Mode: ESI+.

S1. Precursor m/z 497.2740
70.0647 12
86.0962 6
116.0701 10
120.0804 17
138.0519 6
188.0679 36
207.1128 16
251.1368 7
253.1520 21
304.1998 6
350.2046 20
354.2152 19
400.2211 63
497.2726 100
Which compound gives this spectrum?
C25H38N4NaO5+; most likely C25H38N4O5 as [M+Na]+. No structure assigned. Class: Polypeptides. Confidence 0.96. Observed at 293 s.
Annotated peaks: 70.0647 C4H8N+; 86.0962 C5H12N+; 116.0701 C5H10NO2+; 120.0804 C8H10N+; 188.0679 C9H11NNaO2+; 207.1128 C11H15N2O2+; 251.1368 C11H20N2NaO3+; 253.1520 C11H22N2NaO3+; 304.1998 C15H27N3NaO2+; 350.2046 C16H29N3NaO4+; 354.2152 C19H29N3NaO2+; 400.2211 C20H31N3NaO4+ (loss of C5H7NO); 497.2726 C25H38N4NaO5+ precursor

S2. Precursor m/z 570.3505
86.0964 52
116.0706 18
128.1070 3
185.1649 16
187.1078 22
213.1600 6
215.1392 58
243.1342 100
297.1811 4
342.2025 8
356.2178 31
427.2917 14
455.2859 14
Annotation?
C27H48N5O8+; most likely C27H47N5O8 as [M+H]+. No structure assigned. Confidence 0.99. Observed at 288 s.
Annotated peaks: 86.0964 C5H12N+; 116.0706 C5H10NO2+; 185.1649 C10H21N2O+; 187.1078 C8H15N2O3+; 213.1600 C11H21N2O2+; 215.1392 C10H19N2O3+; 243.1342 C11H19N2O4+; 342.2025 C16H28N3O5+; 356.2178 C17H30N3O5+; 427.2917 C21H39N4O5+; 455.2859 C22H39N4O6+

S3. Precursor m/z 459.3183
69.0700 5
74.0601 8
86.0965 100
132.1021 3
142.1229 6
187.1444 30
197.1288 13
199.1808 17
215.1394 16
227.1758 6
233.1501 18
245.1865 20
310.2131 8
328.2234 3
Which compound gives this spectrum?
C22H43N4O6+; most likely C22H42N4O6 as [M+H]+. No structure assigned. Confidence 0.98. Observed at 287 s.
Annotated peaks: 69.0700 C5H9+; 74.0601 C3H8NO+; 86.0965 C5H12N+; 142.1229 C8H16NO+; 187.1444 C9H19N2O2+; 197.1288 C10H17N2O2+; 199.1808 C11H23N2O+; 215.1394 C10H19N2O3+; 227.1758 C12H23N2O2+; 233.1501 C10H21N2O4+; 245.1865 C12H25N2O3+; 310.2131 C16H28N3O3+

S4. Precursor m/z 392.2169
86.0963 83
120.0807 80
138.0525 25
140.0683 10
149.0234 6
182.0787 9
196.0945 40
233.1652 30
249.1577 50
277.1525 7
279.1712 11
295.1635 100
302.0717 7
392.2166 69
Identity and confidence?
C18H31N3NaO5+; most likely C18H31N3O5 as [M+Na]+. No structure assigned. Class: Carboxylic acids and derivatives. Confidence 0.95. Observed at 293 s.
Annotated peaks: 86.0963 C5H12N+; 120.0807 C8H10N+; 138.0525 C5H9NNaO2+; 140.0683 C5H11NNaO2+; 149.0234 C8H5O3+; 182.0787 C7H13NNaO3+; 196.0945 C8H15NNaO3+; 233.1652 C14H21N2O+; 249.1577 C12H22N2NaO2+; 277.1525 C13H22N2NaO3+; 279.1712 C15H23N2O3+; 295.1635 C13H24N2NaO4+ (loss of C5H7NO); 392.2166 C18H31N3NaO5+ precursor

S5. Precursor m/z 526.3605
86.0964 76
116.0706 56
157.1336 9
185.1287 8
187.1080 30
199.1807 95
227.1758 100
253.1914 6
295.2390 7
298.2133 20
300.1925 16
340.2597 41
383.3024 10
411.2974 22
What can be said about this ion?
C26H48N5O6+; most likely C26H47N5O6 as [M+H]+. No structure assigned. Class: Polypeptides. Confidence 0.97. Observed at 294 s.
Annotated peaks: 86.0964 C5H12N+; 116.0706 C5H10NO2+; 157.1336 C8H17N2O+; 185.1287 C9H17N2O2+; 187.1080 C8H15N2O3+; 199.1807 C11H23N2O+; 227.1758 C12H23N2O2+; 253.1914 C14H25N2O2+; 295.2390 C17H31N2O2+; 298.2133 C15H28N3O3+; 300.1925 C14H26N3O4+; 340.2597 C18H34N3O3+; 383.3024 C20H39N4O3+; 411.2974 C21H39N4O4+

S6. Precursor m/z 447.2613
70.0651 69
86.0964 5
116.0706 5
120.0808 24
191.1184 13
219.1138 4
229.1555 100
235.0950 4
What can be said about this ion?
C23H35N4O5+; most likely C23H34N4O5 as [M+H]+. No structure assigned. Confidence 0.93. Observed at 287 s.
Annotated peaks: 70.0651 C4H8N+; 86.0964 C5H12N+; 116.0706 C5H10NO2+; 120.0808 C8H10N+; 191.1184 C11H15N2O+; 229.1555 C11H21N2O3+

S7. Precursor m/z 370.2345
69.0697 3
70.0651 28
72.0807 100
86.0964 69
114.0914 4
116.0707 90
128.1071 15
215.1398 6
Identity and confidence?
C18H32N3O5+; most likely C18H31N3O5 as [M+H]+. No structure assigned. Class: Carboxylic acids and derivatives. Confidence 0.99. Observed at 292 s.
Annotated peaks: 70.0651 C4H8N+; 72.0807 C4H10N+; 86.0964 C5H12N+; 114.0914 C6H12NO+; 116.0707 C5H10NO2+; 128.1071 C7H14NO+; 215.1398 C10H19N2O3+

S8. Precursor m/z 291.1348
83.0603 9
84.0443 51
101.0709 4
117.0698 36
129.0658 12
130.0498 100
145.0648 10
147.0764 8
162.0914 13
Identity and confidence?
Level 3: related to the [M+H]+ ion of a known compound, NC(=O)CCC(NC(=O)CCc1ccccc1)C(=O)O, with +C (+12.0000 Da). Formula C15H18N2O4, [M+H]+. Observed at 293 s.
Annotated peaks: 83.0603 C4H7N2+; 84.0443 C4H6NO+; 101.0709 C4H9N2O+; 117.0698 C9H9+; 129.0658 C5H9N2O2+; 130.0498 C5H8NO3+; 145.0648 C10H9O+; 147.0764 C5H11N2O3+; 162.0914 C10H12NO+

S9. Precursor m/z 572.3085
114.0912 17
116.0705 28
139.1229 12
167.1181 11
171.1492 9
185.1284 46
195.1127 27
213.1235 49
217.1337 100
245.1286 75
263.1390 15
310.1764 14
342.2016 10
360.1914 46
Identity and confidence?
C29H42N5O7+; most likely C29H41N5O7 as [M+H]+. No structure assigned. Confidence 0.98. Observed at 291 s.
Annotated peaks: 114.0912 C6H12NO+; 116.0705 C5H10NO2+; 139.1229 C8H15N2+; 167.1181 C9H15N2O+; 171.1492 C9H19N2O+; 185.1284 C9H17N2O2+; 195.1127 C10H15N2O2+; 213.1235 C10H17N2O3+; 217.1337 C13H17N2O+; 245.1286 C14H17N2O2+; 263.1390 C14H19N2O3+; 310.1764 C15H24N3O4+; 342.2016 C16H28N3O5+; 360.1914 C19H26N3O4+

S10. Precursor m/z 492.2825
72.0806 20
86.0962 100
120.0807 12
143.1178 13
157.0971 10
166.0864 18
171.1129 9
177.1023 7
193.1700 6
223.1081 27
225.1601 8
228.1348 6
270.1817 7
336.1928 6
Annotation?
C24H38N5O6+; most likely C24H37N5O6 as [M+H]+. No structure assigned. Confidence 0.99. Observed at 286 s.
Candidates for C24H37N5O6 [M+H]+, with the chance of each: CC(C)CC(NC(=O)CNC(=O)C(N)C(C)C)C(=O)NCC(=O)NC(Cc1ccccc1)C(=O)O (in silico), p=0.19; not listed, p=0.81
Annotated peaks: 72.0806 C4H10N+; 86.0962 C5H12N+; 120.0807 C8H10N+; 143.1178 C7H15N2O+; 157.0971 C7H13N2O2+; 166.0864 C9H12NO2+; 171.1129 C8H15N2O2+; 177.1023 C10H13N2O+; 193.1700 C12H21N2+; 223.1081 C11H15N2O3+; 225.1601 C12H21N2O2+; 228.1348 C10H18N3O3+; 270.1817 C13H24N3O3+; 336.1928 C17H26N3O4+

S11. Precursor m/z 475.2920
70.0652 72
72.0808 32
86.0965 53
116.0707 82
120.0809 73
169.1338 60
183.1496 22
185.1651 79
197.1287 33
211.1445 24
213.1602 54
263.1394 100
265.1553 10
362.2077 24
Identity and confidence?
C25H39N4O5+; most likely C25H38N4O5 as [M+H]+. No structure assigned. Confidence 0.95. Observed at 292 s.
Annotated peaks: 70.0652 C4H8N+; 72.0808 C4H10N+; 86.0965 C5H12N+; 116.0707 C5H10NO2+; 120.0809 C8H10N+; 169.1338 C9H17N2O+; 183.1496 C10H19N2O+; 185.1651 C10H21N2O+; 197.1287 C10H17N2O2+; 211.1445 C11H19N2O2+; 213.1602 C11H21N2O2+; 263.1394 C14H19N2O3+; 265.1553 C14H21N2O3+; 362.2077 C19H28N3O4+

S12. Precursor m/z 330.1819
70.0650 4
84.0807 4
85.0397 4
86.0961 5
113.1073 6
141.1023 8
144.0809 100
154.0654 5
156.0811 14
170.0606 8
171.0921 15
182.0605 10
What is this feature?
C18H24N3O3+; most likely C18H23N3O3 as [M+H]+. No structure assigned. Class: Carboxylic acids and derivatives. Confidence 0.98. Observed at 289 s.
Candidates for C18H23N3O3 [M+H]+, with the chance of each: CC(C)CC(NC(=O)C1Cc2c([nH]c3ccccc23)CN1)C(=O)O (in silico), p=0.10; CCC(C)C(NC(=O)C1Cc2c([nH]c3ccccc23)CN1)C(=O)O (in silico), p=0.03; not listed, p=0.87
Annotated peaks: 70.0650 C4H8N+; 84.0807 C5H10N+; 86.0961 C5H12N+; 113.1073 C6H13N2+; 141.1023 C7H13N2O+; 144.0809 C10H10N+; 154.0654 C11H8N+; 156.0811 C11H10N+; 170.0606 C11H8NO+; 171.0921 C11H11N2+; 182.0605 C12H8NO+

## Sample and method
Organism: Streptomyces coelicolor
Instrument: Orbitrap ID-X
Extract: butanol
Method: Orbitrap ID-X LC-MS/MS
Project: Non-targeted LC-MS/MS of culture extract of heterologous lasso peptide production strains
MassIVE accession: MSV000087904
